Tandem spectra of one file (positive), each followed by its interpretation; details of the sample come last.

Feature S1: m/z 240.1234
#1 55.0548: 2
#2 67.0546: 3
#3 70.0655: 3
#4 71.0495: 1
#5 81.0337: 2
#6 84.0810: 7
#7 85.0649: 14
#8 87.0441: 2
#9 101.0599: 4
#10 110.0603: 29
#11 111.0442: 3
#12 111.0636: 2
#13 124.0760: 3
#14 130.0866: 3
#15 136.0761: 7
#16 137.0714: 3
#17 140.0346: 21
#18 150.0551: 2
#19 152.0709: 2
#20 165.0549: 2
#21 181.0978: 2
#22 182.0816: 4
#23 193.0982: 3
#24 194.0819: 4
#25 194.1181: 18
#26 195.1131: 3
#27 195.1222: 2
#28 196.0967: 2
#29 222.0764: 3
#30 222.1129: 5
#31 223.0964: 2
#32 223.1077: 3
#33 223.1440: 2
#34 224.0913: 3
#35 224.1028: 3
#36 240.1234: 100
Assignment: Ion C12H18NO4+, likely [M+H]+ of C12H17NO4; structure open. (p = 0.87). Retention time: 28 s.
Peaks: 55.0548 C4H7+; 67.0546 C5H7+; 70.0655 C4H8N+; 71.0495 C4H7O+; 81.0337 C5H5O+; 84.0810 C5H10N+; 85.0649 C5H9O+; 87.0441 C4H7O2+; 101.0599 C5H9O2+; 110.0603 C6H8NO+; 111.0442 C6H7O2+; 124.0760 C7H10NO+; 130.0866 C6H12NO2+; 136.0761 C8H10NO+; 140.0346 C6H6NO3+; 150.0551 C8H8NO2+ loss of C4H10O2; 152.0709 C8H10NO2+ loss of C4H8O2; 165.0549 C9H9O3+ loss of C3H9NO; 182.0816 C9H12NO3+ loss of C3H6O; 194.0819 C10H12NO3+ loss of C2H6O; 194.1181 C11H16NO2+ loss of CH2O2; 196.0967 C10H14NO3+ loss of C2H4O; 222.1129 C12H16NO3+ loss of H2O; 223.0964 C12H15O4+ loss of NH3; 224.0913 C11H14NO4+ loss of CH4; 240.1234 precursor
Structure candidates for C12H17NO4 [M+H]+, most likely first: CC(CO)NC(Cc1ccc(O)cc1)C(=O)O, p=20%; none of these, p=80%

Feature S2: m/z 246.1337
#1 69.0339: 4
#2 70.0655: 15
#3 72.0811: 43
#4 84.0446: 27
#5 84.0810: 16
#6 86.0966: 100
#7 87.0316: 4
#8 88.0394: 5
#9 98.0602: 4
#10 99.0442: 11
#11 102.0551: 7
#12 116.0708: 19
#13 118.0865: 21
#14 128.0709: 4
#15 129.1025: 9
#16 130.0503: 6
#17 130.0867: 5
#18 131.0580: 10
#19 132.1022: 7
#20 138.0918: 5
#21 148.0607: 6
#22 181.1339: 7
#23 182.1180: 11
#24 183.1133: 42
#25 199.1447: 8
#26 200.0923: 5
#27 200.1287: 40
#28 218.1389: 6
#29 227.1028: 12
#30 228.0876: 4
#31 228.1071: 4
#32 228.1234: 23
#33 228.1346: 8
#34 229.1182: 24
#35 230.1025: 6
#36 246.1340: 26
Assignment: Composition C11H20NO5+; not identified further. Likely class: Carboxylic acids and derivatives. (p = 0.95). Retention time: 24 s.
Peaks: 69.0339 C4H5O+; 70.0655 C4H8N+; 72.0811 C4H10N+; 84.0446 C4H6NO+; 84.0810 C5H10N+; 86.0966 C5H12N+; 88.0394 C3H6NO2+; 98.0602 C5H8NO+; 99.0442 C5H7O2+; 102.0551 C4H8NO2+; 116.0708 C5H10NO2+; 118.0865 C5H12NO2+; 128.0709 C6H10NO2+; 130.0503 C5H8NO3+; 130.0867 C6H12NO2+; 132.1022 C6H14NO2+; 138.0918 C8H12NO+; 148.0607 C5H10NO4+ loss of C6H10O; 182.1180 C10H16NO2+ loss of CH2O2 + H2O; 200.0923 C9H14NO4+ loss of C2H6O; 200.1287 C10H18NO3+ loss of CH2O2; 218.1389 C10H20NO4+ loss of CO; 228.1234 C11H18NO4+ loss of H2O; 230.1025 C10H16NO5+ loss of CH4; 246.1340 precursor

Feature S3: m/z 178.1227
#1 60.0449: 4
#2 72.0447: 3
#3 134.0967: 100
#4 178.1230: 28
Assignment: Ion C11H16NO+, likely [M+H]+ of C11H15NO; structure open. (p = 0.89). Retention time: 32 s.
Peaks: 60.0449 C2H6NO+; 134.0967 C9H12N+ loss of C2H4O; 178.1230 precursor

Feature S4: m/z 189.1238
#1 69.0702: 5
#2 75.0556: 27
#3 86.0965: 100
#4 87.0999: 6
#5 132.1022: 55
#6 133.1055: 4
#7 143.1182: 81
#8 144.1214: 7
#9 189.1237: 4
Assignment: Ion C8H17N2O3+, likely [M+H]+ of C8H16N2O3; structure open. Likely class: Carboxylic acids and derivatives. (p = 0.96). Retention time: 34 s.
Peaks: 69.0702 C5H9+; 75.0556 C2H7N2O+; 86.0965 C5H12N+; 132.1022 C6H14NO2+ loss of C2H3NO; 143.1182 C7H15N2O+ loss of CH2O2; 189.1237 precursor
Structure candidates for C8H16N2O3 [M+H]+, most likely first: Gly-Ile, CCC(C)C(NC(=O)CN)C(=O)O, p=15%; Gly-Leu, CC(C)CC(NC(=O)CN)C(=O)O, p=12%; none of these, p=73%

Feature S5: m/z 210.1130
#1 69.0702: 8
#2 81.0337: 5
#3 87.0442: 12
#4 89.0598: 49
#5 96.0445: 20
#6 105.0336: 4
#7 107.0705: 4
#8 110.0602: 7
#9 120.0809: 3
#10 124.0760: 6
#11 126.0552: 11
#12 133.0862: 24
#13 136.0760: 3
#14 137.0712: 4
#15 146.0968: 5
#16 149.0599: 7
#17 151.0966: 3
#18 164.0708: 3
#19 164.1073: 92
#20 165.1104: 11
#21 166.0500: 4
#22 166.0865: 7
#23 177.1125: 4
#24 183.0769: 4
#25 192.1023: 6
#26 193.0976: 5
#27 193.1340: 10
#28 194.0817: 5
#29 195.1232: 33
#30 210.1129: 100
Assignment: Ion C11H16NO3+, likely [M+H]+ of C11H15NO3; structure open. (p = 0.91). Retention time: 34 s.
Peaks: 69.0702 C5H9+; 81.0337 C5H5O+; 87.0442 C4H7O2+; 96.0445 C5H6NO+; 107.0705 C4H11O3+; 110.0602 C6H8NO+; 124.0760 C7H10NO+ loss of C4H6O2; 126.0552 C6H8NO2+ loss of C5H8O; 146.0968 C10H12N+ loss of CH2O2 + H2O; 149.0599 C9H9O2+ loss of C2H7NO; 164.1073 C10H14NO+ loss of CH2O2; 166.0500 C8H8NO3+ loss of C3H8; 166.0865 C9H12NO2+ loss of C2H4O; 192.1023 C11H14NO2+ loss of H2O; 194.0817 C10H12NO3+ loss of CH4; 210.1129 precursor

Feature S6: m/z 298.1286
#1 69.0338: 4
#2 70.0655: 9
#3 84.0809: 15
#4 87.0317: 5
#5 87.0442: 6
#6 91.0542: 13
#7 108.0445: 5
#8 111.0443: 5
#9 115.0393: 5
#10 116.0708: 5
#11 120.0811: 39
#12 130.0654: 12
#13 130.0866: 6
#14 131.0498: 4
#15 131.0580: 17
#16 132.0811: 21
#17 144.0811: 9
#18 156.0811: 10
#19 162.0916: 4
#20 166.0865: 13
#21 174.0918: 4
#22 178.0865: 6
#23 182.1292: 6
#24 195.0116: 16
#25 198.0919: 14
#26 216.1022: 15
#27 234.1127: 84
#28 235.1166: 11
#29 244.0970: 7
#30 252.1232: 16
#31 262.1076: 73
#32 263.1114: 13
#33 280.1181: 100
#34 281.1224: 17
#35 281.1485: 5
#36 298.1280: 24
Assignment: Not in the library, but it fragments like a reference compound (O=CC(NC(Cc1ccccc1)C(=O)O)C(O)C(O)C(O)CO) offset by -30.0106 = -CH2O. Formula C14H19NO6, [M+H]+. The scaffold is a hypothesis. Retention time: 34 s.
Peaks: 69.0338 C4H5O+; 87.0442 C4H7O2+; 91.0542 C7H7+; 120.0811 C8H10N+; 130.0654 C9H8N+; 131.0498 C9H7O+; 132.0811 C9H10N+; 144.0811 C10H10N+; 156.0811 C11H10N+; 162.0916 C10H12NO+; 166.0865 C9H12NO2+; 174.0918 C11H12NO+; 178.0865 C10H12NO2+; 198.0919 C13H12NO+; 216.1022 C13H14NO2+ loss of CH6O4; 234.1127 C13H16NO3+ loss of CH2O2 + H2O; 244.0970 C14H14NO3+ loss of 3 H2O; 252.1232 C13H18NO4+ loss of CH2O2; 262.1076 C14H16NO4+ loss of 2 H2O; 280.1181 C14H18NO5+ loss of H2O; 298.1280 precursor

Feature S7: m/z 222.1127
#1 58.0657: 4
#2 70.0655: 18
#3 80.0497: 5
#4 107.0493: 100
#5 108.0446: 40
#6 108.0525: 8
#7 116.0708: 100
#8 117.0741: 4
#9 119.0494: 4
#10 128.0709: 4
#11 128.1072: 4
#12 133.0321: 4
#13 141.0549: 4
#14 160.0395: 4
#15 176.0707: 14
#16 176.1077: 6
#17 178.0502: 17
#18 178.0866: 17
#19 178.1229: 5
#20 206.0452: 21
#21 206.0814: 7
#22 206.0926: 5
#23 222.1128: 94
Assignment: Composition C12H16NO3+; not identified further. (p = 1.00). Retention time: 27 s.
Peaks: 58.0657 C3H8N+; 70.0655 C4H8N+; 80.0497 C5H6N+; 107.0493 C7H7O+; 108.0446 C6H6NO+; 116.0708 C5H10NO2+; 119.0494 C8H7O+; 128.0709 C6H10NO2+ loss of C6H6O; 176.0707 C10H10NO2+ loss of C2H6O; 176.1077 C11H14NO+ loss of CH2O2; 178.0502 C9H8NO3+ loss of C3H8; 178.0866 C10H12NO2+ loss of C2H4O; 178.1229 C11H16NO+ loss of CO2; 206.0814 C11H12NO3+ loss of CH4; 222.1128 precursor

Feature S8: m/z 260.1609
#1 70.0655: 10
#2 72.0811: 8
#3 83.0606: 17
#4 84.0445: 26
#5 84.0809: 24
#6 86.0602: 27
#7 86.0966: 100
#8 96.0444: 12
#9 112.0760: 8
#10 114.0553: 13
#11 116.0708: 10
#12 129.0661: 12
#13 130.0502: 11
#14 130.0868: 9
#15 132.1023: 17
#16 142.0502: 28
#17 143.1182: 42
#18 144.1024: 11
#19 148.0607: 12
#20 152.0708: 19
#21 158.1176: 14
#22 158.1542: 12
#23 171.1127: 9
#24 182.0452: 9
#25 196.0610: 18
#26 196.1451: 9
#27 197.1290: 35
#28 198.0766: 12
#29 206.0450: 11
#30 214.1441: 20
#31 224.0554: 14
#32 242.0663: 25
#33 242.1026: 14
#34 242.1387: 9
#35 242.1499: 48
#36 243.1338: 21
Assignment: Ion C11H22N3O4+, likely [M+H]+ of C11H21N3O4; structure open. Likely class: Carboxylic acids and derivatives. (p = 0.99). Retention time: 34 s.
Peaks: 70.0655 C4H8N+; 72.0811 C4H10N+; 83.0606 C4H7N2+; 84.0445 C4H6NO+; 84.0809 C5H10N+; 86.0602 C4H8NO+; 86.0966 C5H12N+; 96.0444 C5H6NO+; 112.0760 C6H10NO+; 114.0553 C5H8NO2+; 116.0708 C5H10NO2+; 129.0661 C5H9N2O2+; 130.0502 C5H8NO3+; 130.0868 C6H12NO2+; 132.1023 C6H14NO2+; 142.0502 C6H8NO3+; 143.1182 C7H15N2O+; 144.1024 C7H14NO2+; 148.0607 C5H10NO4+; 152.0708 C8H10NO2+; 158.1176 C8H16NO2+; 158.1542 C9H20NO+; 171.1127 C8H15N2O2+ loss of C3H7NO2; 196.1451 C10H18N3O+ loss of CH2O2 + H2O; 197.1290 C10H17N2O2+ loss of CH5NO2; 242.1499 C11H20N3O3+ loss of H2O; 243.1338 C11H19N2O4+ loss of NH3

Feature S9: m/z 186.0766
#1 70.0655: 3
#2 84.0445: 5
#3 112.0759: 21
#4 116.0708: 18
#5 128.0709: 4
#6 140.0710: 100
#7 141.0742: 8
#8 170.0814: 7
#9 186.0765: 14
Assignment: Composition C8H12NO4+; not identified further. (p = 1.00). Retention time: 26 s.
Peaks: 84.0445 C4H6NO+; 112.0759 C6H10NO+ loss of C2H2O3; 116.0708 C5H10NO2+ loss of C3H2O2; 128.0709 C6H10NO2+ loss of C2H2O2; 140.0710 C7H10NO2+ loss of CH2O2; 186.0765 precursor
Structure candidates for C8H11NO4 [M+H]+, most likely first: 1-(2-oxopropanoyl)pyrrolidine-2-carboxylic acid, CC(=O)C(=O)N1CCCC1C(=O)O, p=23%; none of these, p=77%

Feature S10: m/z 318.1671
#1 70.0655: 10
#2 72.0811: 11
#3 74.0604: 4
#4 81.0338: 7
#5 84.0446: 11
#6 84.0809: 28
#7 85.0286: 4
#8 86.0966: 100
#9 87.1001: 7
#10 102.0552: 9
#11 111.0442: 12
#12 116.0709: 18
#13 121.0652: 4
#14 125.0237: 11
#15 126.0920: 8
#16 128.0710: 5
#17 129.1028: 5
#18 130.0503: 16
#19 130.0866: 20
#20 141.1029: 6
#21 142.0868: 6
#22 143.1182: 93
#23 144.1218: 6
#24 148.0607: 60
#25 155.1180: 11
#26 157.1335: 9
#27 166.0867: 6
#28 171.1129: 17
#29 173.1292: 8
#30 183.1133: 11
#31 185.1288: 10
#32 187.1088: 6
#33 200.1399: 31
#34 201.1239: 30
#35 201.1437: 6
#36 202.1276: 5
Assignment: Ion C13H24N3O6+, likely [M+H]+ of C13H23N3O6; structure open. (p = 0.95). Retention time: 36 s.
Peaks: 70.0655 C4H8N+; 72.0811 C4H10N+; 74.0604 C3H8NO+; 81.0338 C5H5O+; 84.0446 C4H6NO+; 84.0809 C5H10N+; 85.0286 C4H5O2+; 86.0966 C5H12N+; 102.0552 C4H8NO2+; 111.0442 C6H7O2+; 116.0709 C5H10NO2+; 121.0652 C8H9O+; 125.0237 C6H5O3+; 126.0920 C7H12NO+; 128.0710 C6H10NO2+; 129.1028 C6H13N2O+; 130.0503 C5H8NO3+; 130.0866 C6H12NO2+; 141.1029 C7H13N2O+; 142.0868 C7H12NO2+; 143.1182 C7H15N2O+; 148.0607 C5H10NO4+; 155.1180 C8H15N2O+; 157.1335 C8H17N2O+; 166.0867 C9H12NO2+; 171.1129 C8H15N2O2+; 173.1292 C8H17N2O2+; 183.1133 C9H15N2O2+; 185.1288 C9H17N2O2+; 187.1088 C8H15N2O3+; 200.1399 C9H18N3O2+; 201.1239 C9H17N2O3+

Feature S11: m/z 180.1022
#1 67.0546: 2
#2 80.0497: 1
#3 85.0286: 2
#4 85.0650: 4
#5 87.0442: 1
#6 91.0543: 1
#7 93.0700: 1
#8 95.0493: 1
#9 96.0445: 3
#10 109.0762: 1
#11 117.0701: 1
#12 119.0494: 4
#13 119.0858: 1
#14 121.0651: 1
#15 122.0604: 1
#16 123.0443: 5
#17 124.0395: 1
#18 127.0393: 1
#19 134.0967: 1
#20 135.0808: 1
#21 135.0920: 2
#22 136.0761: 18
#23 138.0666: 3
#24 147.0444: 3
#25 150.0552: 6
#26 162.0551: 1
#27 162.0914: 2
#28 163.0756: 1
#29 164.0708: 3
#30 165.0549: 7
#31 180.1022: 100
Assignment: Composition C10H14NO2+; not identified further. (p = 0.98). Retention time: 29 s.
Peaks: 67.0546 C5H7+; 85.0286 C4H5O2+ loss of C6H9N; 85.0650 C5H9O+ loss of C5H5NO; 87.0442 C4H7O2+ loss of C6H7N; 91.0543 C7H7+ loss of C3H7NO2; 93.0700 C7H9+ loss of C3H5NO2; 96.0445 C5H6NO+ loss of C5H8O; 117.0701 C9H9+ loss of CH5NO2; 119.0494 C8H7O+ loss of C2H7NO; 121.0651 C8H9O+ loss of C2H5NO; 122.0604 C7H8NO+ loss of C3H6O; 123.0443 C7H7O2+ loss of C3H7N; 124.0395 C6H6NO2+ loss of C4H8; 134.0967 C9H12N+ loss of CH2O2; 135.0808 C9H11O+ loss of CH3NO; 136.0761 C8H10NO+ loss of C2H4O; 150.0552 C8H8NO2+ loss of C2H6; 162.0914 C10H12NO+ loss of H2O; 163.0756 C10H11O2+ loss of NH3; 164.0708 C9H10NO2+ loss of CH4; 180.1022 precursor

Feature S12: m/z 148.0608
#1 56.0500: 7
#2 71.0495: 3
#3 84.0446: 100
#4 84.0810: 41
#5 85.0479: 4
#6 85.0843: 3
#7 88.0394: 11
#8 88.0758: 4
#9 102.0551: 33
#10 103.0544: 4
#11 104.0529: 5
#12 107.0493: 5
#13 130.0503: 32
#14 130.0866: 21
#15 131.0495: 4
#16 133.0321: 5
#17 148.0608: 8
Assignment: [M+H]+ of C5H9NO4. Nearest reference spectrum glutamic acid, NC(CCC(=O)O)C(=O)O; the fit is partial, so an isomer is as likely. Class: Carboxylic acids and derivatives. Retention time: 30 s.
Peaks: 56.0500 C3H6N+ loss of C2H4O4; 84.0446 C4H6NO+ loss of CH2O2 + H2O; 102.0551 C4H8NO2+ loss of CH2O2; 130.0503 C5H8NO3+ loss of H2O; 148.0608 precursor

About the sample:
Species: Homo sapiens
Instrument: Q Exactive
Study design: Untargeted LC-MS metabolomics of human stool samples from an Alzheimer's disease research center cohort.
Sample metadata: material: stool
Study: U19 Stanford ADRC Samples
